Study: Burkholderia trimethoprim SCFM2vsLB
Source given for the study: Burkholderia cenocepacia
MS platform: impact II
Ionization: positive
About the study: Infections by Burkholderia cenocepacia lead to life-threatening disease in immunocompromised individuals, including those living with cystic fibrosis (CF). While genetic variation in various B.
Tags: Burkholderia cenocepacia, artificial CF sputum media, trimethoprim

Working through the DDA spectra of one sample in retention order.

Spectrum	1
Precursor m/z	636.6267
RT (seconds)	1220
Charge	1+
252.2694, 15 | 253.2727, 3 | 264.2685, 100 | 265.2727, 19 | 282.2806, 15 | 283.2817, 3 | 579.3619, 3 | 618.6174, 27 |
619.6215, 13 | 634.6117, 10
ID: Level 3: Cer 18:1;O2/23:0 | C41H81NO3 | [M+H]+.
Annotated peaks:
  618.6174 C41H80NO2+ loss of H2O
  264.2685 C18H34N+
  252.2694 C17H34N+

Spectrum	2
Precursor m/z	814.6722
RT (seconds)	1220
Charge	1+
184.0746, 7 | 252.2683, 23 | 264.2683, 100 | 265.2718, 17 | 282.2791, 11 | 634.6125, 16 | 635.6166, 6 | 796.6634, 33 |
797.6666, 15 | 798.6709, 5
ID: Lipid HexCer 41:1;O3 (C47H91NO9, [M+H]+); chains and positions are not fixed.
Annotated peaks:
  796.6634 C47H90NO8+ loss of H2O
  634.6125 C41H80NO3+
  282.2791 C18H36NO+
  264.2683 C18H34N+
  252.2683 C17H34N+
  184.0746 C12H10NO+

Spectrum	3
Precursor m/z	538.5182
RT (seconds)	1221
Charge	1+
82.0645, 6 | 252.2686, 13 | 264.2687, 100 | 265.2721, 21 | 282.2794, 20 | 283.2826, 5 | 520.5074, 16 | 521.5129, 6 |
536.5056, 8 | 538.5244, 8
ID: Fragments are those of a ceramide. Mass fits Cer 18:1;O2/16:0, C34H67NO3, as [M+H]+.
Annotated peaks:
  538.5244 C34H68NO3+ precursor
  520.5074 C34H66NO2+ loss of H2O
  282.2794 C18H36NO+
  264.2687 C18H34N+
  252.2686 C17H34N+
  82.0645 C5H8N+

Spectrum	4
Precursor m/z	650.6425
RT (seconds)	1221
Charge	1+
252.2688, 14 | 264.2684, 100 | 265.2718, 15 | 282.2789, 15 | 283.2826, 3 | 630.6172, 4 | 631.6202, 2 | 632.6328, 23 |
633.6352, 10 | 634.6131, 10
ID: [M+H]+ of Cer 18:1;O2/24:0, C42H83NO3 (rule-based lipid annotation).
Annotated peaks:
  634.6131 C41H80NO3+ loss of CH4
  632.6328 C42H82NO2+ loss of H2O
  282.2789 C18H36NO+
  264.2684 C18H34N+
  252.2688 C17H34N+

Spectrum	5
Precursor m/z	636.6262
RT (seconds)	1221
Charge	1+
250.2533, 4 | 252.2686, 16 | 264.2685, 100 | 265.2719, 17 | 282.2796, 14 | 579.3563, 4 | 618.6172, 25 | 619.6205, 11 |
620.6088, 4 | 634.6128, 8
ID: Head-group and chain ions give ceramide: Cer 18:1;O2/23:0, C41H81NO3, [M+H]+.
Annotated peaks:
  618.6172 C41H80NO2+ loss of H2O
  282.2796 C18H36NO+
  264.2685 C18H34N+
  252.2686 C17H34N+

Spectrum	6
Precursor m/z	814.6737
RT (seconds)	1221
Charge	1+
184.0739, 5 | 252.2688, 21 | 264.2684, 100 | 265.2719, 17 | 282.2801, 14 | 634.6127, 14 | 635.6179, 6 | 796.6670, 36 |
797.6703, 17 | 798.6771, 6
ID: Lipid HexCer 41:1;O3 (C47H91NO9, [M+H]+); chains and positions are not fixed.
Annotated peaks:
  796.6670 C47H90NO8+ loss of H2O
  634.6127 C41H80NO3+
  282.2801 C18H36NO+
  264.2684 C18H34N+
  252.2688 C17H34N+

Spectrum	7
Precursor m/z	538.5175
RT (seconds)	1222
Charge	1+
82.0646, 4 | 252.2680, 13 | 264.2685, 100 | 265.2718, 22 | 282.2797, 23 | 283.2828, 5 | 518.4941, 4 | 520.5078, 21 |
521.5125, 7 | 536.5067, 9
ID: [M+H]+ of Cer 18:1;O2/16:0, C34H67NO3 (rule-based lipid annotation).
Annotated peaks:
  520.5078 C34H66NO2+ loss of H2O
  282.2797 C18H36NO+
  264.2685 C18H34N+
  252.2680 C17H34N+
  82.0646 C5H8N+

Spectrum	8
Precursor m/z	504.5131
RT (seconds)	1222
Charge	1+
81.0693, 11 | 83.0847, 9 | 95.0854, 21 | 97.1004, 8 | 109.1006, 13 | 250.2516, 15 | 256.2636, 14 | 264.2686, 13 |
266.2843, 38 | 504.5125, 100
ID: The ion is C34H66NO+. Likely class: Fatty Acyls.
Annotated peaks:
  504.5125 C34H66NO+ precursor
  266.2843 C18H36N+
  264.2686 C18H34N+
  256.2636 C16H34NO+
  250.2516 C17H32N+
  109.1006 C8H13+
  97.1004 C7H13+
  95.0854 C7H11+
  83.0847 C6H11+
  81.0693 C6H9+

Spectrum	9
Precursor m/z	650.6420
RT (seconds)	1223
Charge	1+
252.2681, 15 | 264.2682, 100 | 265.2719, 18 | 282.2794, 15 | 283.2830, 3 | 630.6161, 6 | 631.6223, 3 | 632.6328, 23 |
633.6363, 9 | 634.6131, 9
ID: Lipid: Cer 18:1;O2/24:0 (C42H83NO3, [M+H]+).
Annotated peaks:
  634.6131 C41H80NO3+ loss of CH4
  632.6328 C42H82NO2+ loss of H2O
  282.2794 C18H36NO+
  264.2682 C18H34N+
  252.2681 C17H34N+

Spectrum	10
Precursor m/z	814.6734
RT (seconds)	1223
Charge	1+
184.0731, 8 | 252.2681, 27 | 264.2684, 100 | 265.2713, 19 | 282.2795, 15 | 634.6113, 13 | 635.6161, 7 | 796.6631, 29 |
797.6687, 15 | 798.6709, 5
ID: Lipid HexCer 41:1;O3 (C47H91NO9, [M+H]+); chains and positions are not fixed.
Annotated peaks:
  796.6631 C47H90NO8+ loss of H2O
  634.6113 C41H80NO3+
  282.2795 C18H36NO+
  264.2684 C18H34N+
  252.2681 C17H34N+

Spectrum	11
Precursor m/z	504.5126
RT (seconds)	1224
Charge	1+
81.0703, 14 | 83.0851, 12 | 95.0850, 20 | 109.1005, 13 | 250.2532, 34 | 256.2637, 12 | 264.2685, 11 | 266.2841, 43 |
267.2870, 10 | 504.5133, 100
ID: The ion is C34H66NO+.
Annotated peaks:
  504.5133 C34H66NO+ precursor
  266.2841 C18H36N+
  264.2685 C18H34N+
  256.2637 C16H34NO+
  250.2532 C17H32N+
  109.1005 C8H13+
  95.0850 C7H11+
  83.0851 C6H11+
  81.0703 C6H9+

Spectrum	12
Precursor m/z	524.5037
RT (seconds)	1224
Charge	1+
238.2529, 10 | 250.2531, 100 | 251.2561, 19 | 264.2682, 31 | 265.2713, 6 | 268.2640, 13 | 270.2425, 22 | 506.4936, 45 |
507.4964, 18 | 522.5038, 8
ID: [M+H]+ of Cer 33:1;O2, C33H65NO3 (rule-based lipid annotation). Only the total of carbons and double bonds is known.
Annotated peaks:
  506.4936 C33H64NO2+ loss of H2O
  270.2425 C16H32NO2+
  268.2640 C17H34NO+
  264.2682 C18H34N+
  250.2531 C17H32N+
  238.2529 C16H32N+

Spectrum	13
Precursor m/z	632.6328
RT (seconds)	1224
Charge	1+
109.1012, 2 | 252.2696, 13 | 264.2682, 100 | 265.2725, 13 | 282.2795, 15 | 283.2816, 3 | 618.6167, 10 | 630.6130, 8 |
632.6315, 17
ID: The ion is C42H82NO2+. Likely class: Sphingolipids.
Annotated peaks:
  632.6315 C42H82NO2+ precursor
  618.6167 C41H80NO2+ loss of CH2
  282.2795 C18H36NO+
  264.2682 C18H34N+

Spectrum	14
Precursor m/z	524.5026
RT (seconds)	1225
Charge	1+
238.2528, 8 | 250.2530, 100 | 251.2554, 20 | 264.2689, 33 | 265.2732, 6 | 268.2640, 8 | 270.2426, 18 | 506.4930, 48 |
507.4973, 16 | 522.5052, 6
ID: [M+H]+ of Cer 33:1;O2, C33H65NO3 (rule-based lipid annotation).
Annotated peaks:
  506.4930 C33H64NO2+ loss of H2O
  270.2426 C16H32NO2+
  268.2640 C17H34NO+
  264.2689 C18H34N+
  250.2530 C17H32N+
  238.2528 C16H32N+

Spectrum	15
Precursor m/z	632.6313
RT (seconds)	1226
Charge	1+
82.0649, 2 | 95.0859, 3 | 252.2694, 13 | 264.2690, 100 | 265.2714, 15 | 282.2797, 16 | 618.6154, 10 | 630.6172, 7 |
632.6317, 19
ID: The ion is C42H82NO2+. Likely class: Sphingolipids.
Annotated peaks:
  632.6317 C42H82NO2+ precursor
  618.6154 C41H80NO2+ loss of CH2
  282.2797 C18H36NO+
  264.2690 C18H34N+
  252.2694 C17H34N+

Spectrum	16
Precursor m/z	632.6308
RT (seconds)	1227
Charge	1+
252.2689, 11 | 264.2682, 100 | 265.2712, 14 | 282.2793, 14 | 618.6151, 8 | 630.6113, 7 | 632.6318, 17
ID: The ion is C42H82NO2+. Likely class: Sphingolipids.
Annotated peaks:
  632.6318 C42H82NO2+ precursor
  618.6151 C41H80NO2+ loss of CH2
  282.2793 C18H36NO+
  264.2682 C18H34N+
  252.2689 C17H34N+

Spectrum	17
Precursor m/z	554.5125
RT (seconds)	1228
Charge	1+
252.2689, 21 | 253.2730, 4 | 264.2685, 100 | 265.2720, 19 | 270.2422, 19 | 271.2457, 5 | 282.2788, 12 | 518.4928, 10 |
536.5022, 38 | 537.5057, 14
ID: Likely formula C34H67NO4 ([M+H]+, ion C34H68NO4+). Likely class: Organooxygen compounds.
Annotated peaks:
  536.5022 C34H66NO3+ loss of H2O
  518.4928 C34H64NO2+ loss of 2 H2O
  282.2788 C18H36NO+
  270.2422 C16H32NO2+
  264.2685 C18H34N+
  252.2689 C17H34N+

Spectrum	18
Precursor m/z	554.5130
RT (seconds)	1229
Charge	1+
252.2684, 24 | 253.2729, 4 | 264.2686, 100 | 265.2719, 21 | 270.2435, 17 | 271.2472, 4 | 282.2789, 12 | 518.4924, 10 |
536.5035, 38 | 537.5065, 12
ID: Likely formula C34H67NO4 ([M+H]+, ion C34H68NO4+). Likely class: Organooxygen compounds.
Annotated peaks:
  536.5035 C34H66NO3+ loss of H2O
  518.4924 C34H64NO2+ loss of 2 H2O
  282.2789 C18H36NO+
  270.2435 C16H32NO2+
  264.2686 C18H34N+
  252.2684 C17H34N+

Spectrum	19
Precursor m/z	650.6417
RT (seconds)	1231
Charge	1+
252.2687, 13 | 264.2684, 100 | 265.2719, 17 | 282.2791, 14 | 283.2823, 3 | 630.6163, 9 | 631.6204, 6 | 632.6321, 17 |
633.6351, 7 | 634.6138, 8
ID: [M+H]+ of Cer 18:1;O2/24:0, C42H83NO3 (rule-based lipid annotation).
Annotated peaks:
  634.6138 C41H80NO3+ loss of CH4
  632.6321 C42H82NO2+ loss of H2O
  282.2791 C18H36NO+
  264.2684 C18H34N+
  252.2687 C17H34N+

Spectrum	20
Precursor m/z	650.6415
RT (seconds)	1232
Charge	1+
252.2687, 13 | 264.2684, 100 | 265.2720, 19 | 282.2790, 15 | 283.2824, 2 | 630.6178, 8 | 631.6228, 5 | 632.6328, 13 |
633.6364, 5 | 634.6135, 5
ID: Lipid: Cer 18:1;O2/24:0 (C42H83NO3, [M+H]+).
Annotated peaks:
  634.6135 C41H80NO3+ loss of CH4
  632.6328 C42H82NO2+ loss of H2O
  282.2790 C18H36NO+
  264.2684 C18H34N+
  252.2687 C17H34N+

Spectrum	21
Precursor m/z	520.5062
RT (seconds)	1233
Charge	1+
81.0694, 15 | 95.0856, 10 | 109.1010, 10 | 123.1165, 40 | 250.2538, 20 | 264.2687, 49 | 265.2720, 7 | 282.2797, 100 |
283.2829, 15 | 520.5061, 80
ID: The ion is C34H66NO2+. Likely class: Sphingolipids.
Annotated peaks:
  520.5061 C34H66NO2+ precursor
  282.2797 C18H36NO+
  264.2687 C18H34N+
  250.2538 C17H32N+
  123.1165 C9H15+
  109.1010 C8H13+
  95.0856 C7H11+
  81.0694 C6H9+

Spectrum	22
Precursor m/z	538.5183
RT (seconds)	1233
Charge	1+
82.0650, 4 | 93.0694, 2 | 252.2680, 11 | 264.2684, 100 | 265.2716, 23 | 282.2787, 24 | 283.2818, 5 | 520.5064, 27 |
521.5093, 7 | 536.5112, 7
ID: Level 3: Cer 18:1;O2/16:0 | C34H67NO3 | [M+H]+.
Annotated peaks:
  520.5064 C34H66NO2+ loss of H2O
  282.2787 C18H36NO+
  264.2684 C18H34N+
  252.2680 C17H34N+
  82.0650 C5H8N+

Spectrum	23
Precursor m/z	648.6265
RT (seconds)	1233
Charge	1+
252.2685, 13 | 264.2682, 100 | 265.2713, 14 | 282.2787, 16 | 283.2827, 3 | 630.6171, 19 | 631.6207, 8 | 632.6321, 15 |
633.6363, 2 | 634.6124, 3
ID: Cer 18:1;O2/24:1, C42H81NO3, [M+H]+; ceramide by its class-specific fragments. Double-bond positions are not determined.
Annotated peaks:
  630.6171 C42H80NO2+ loss of H2O
  282.2787 C18H36NO+
  264.2682 C18H34N+
  252.2685 C17H34N+

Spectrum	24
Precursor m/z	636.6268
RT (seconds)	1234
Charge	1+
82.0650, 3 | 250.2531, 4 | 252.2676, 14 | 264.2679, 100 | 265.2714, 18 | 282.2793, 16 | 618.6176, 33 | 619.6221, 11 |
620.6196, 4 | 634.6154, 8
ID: ceramide; Cer 18:1;O2/23:0; C41H81NO3; [M+H]+.
Annotated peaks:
  618.6176 C41H80NO2+ loss of H2O
  282.2793 C18H36NO+
  264.2679 C18H34N+
  252.2676 C17H34N+
  250.2531 C17H32N+

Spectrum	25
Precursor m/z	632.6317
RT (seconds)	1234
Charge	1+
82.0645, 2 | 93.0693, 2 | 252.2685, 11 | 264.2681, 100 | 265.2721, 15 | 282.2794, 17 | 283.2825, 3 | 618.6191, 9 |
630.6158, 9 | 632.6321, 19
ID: The ion is C42H82NO2+.
Annotated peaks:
  632.6321 C42H82NO2+ precursor
  618.6191 C41H80NO2+ loss of CH2
  282.2794 C18H36NO+
  264.2681 C18H34N+
  252.2685 C17H34N+

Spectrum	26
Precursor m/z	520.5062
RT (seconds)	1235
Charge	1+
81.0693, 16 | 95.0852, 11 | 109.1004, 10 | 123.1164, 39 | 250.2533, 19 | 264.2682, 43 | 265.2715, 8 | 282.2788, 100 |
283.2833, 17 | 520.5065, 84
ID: The ion is C34H66NO2+.
Annotated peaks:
  520.5065 C34H66NO2+ precursor
  282.2788 C18H36NO+
  264.2682 C18H34N+
  250.2533 C17H32N+
  123.1164 C9H15+
  109.1004 C8H13+
  95.0852 C7H11+
  81.0693 C6H9+

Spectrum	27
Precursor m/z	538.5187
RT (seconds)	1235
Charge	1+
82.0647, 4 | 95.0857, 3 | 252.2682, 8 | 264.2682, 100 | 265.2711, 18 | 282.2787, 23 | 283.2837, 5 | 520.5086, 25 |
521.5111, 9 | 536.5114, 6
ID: Fragments are those of a ceramide. Mass fits Cer 18:1;O2/16:0, C34H67NO3, as [M+H]+.
Annotated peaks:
  520.5086 C34H66NO2+ loss of H2O
  282.2787 C18H36NO+
  264.2682 C18H34N+
  252.2682 C17H34N+
  82.0647 C5H8N+

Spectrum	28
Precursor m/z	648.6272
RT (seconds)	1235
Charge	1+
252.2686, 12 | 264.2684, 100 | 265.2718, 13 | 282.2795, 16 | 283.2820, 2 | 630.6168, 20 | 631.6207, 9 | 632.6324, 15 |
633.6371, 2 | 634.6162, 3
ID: Fragments are those of a ceramide. Mass fits Cer 18:1;O2/24:1, C42H81NO3, as [M+H]+.
Annotated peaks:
  630.6168 C42H80NO2+ loss of H2O
  282.2795 C18H36NO+
  264.2684 C18H34N+
  252.2686 C17H34N+

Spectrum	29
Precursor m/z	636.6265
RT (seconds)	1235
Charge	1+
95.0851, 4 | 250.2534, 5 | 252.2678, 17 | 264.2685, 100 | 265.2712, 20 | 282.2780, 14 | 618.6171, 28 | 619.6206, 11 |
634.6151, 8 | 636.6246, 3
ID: Cer 18:1;O2/23:0, C41H81NO3, [M+H]+; ceramide by its class-specific fragments.
Annotated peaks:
  636.6246 C41H82NO3+ precursor
  618.6171 C41H80NO2+ loss of H2O
  282.2780 C18H36NO+
  264.2685 C18H34N+
  252.2678 C17H34N+
  250.2534 C17H32N+

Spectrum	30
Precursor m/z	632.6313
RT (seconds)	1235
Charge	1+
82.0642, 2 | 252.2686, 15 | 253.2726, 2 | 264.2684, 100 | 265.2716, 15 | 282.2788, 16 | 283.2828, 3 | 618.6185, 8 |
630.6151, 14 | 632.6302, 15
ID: The ion is C42H82NO2+. Likely class: Sphingolipids. Co-elutes with 28, which gives this ion as a fragment: possibly formed in the source.
Annotated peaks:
  632.6302 C42H82NO2+ precursor
  618.6185 C41H80NO2+ loss of CH2
  282.2788 C18H36NO+
  264.2684 C18H34N+
  252.2686 C17H34N+

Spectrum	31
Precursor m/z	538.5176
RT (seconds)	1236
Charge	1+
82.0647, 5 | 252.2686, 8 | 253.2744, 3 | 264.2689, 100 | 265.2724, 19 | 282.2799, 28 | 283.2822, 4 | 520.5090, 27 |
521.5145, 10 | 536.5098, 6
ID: Fragments are those of a ceramide. Mass fits Cer 18:1;O2/16:0, C34H67NO3, as [M+H]+.
Annotated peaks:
  520.5090 C34H66NO2+ loss of H2O
  282.2799 C18H36NO+
  264.2689 C18H34N+
  252.2686 C17H34N+
  82.0647 C5H8N+

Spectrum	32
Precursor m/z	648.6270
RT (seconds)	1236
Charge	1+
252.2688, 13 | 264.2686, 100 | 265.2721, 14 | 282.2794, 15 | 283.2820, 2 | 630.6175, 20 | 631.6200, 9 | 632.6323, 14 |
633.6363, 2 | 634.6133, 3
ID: Cer 18:1;O2/24:1, C42H81NO3, [M+H]+; ceramide by its class-specific fragments.
Annotated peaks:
  630.6175 C42H80NO2+ loss of H2O
  282.2794 C18H36NO+
  264.2686 C18H34N+
  252.2688 C17H34N+

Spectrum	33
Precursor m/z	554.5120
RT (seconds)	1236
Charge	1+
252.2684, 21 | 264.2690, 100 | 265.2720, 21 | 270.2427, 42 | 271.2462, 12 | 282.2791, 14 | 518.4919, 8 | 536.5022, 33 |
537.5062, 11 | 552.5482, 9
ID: Likely formula C34H67NO4 ([M+H]+, ion C34H68NO4+).
Annotated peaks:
  536.5022 C34H66NO3+ loss of H2O
  518.4919 C34H64NO2+ loss of 2 H2O
  282.2791 C18H36NO+
  270.2427 C16H32NO2+
  264.2690 C18H34N+
  252.2684 C17H34N+

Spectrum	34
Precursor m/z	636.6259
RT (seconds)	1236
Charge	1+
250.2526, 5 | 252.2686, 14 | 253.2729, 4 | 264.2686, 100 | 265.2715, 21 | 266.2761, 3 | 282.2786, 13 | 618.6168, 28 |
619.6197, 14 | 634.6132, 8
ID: [M+H]+ of Cer 18:1;O2/23:0, C41H81NO3 (rule-based lipid annotation).
Annotated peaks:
  618.6168 C41H80NO2+ loss of H2O
  282.2786 C18H36NO+
  264.2686 C18H34N+
  252.2686 C17H34N+
  250.2526 C17H32N+

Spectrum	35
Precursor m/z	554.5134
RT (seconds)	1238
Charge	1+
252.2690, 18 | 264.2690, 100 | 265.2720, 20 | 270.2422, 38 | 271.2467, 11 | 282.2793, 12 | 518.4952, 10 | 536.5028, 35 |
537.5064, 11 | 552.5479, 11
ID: Likely formula C34H67NO4 ([M+H]+, ion C34H68NO4+).
Annotated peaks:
  536.5028 C34H66NO3+ loss of H2O
  282.2793 C18H36NO+
  270.2422 C16H32NO2+
  264.2690 C18H34N+
  252.2690 C17H34N+

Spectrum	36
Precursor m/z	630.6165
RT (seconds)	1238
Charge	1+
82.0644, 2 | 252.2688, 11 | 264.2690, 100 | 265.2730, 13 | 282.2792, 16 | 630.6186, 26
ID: The ion is C42H80NO2+.
Annotated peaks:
  630.6186 C42H80NO2+ precursor
  282.2792 C18H36NO+
  264.2690 C18H34N+
  252.2688 C17H34N+

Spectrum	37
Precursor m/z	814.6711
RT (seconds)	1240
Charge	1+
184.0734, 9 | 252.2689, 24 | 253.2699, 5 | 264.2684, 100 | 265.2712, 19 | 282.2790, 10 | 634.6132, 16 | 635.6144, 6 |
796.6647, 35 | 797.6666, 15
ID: Lipid HexCer 41:1;O3 (C47H91NO9, [M+H]+); chains and positions are not fixed.
Annotated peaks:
  796.6647 C47H90NO8+ loss of H2O
  634.6132 C41H80NO3+
  282.2790 C18H36NO+
  264.2684 C18H34N+
  252.2689 C17H34N+

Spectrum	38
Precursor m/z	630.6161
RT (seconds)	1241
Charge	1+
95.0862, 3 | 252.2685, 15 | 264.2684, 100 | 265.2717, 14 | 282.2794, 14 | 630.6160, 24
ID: Level 3: Cer 18:1;O2/24:1 | C42H81NO3 | [M+H-H2O]+.
Annotated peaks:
  630.6160 C42H80NO2+ precursor
  282.2794 C18H36NO+
  264.2684 C18H34N+
  252.2685 C17H34N+
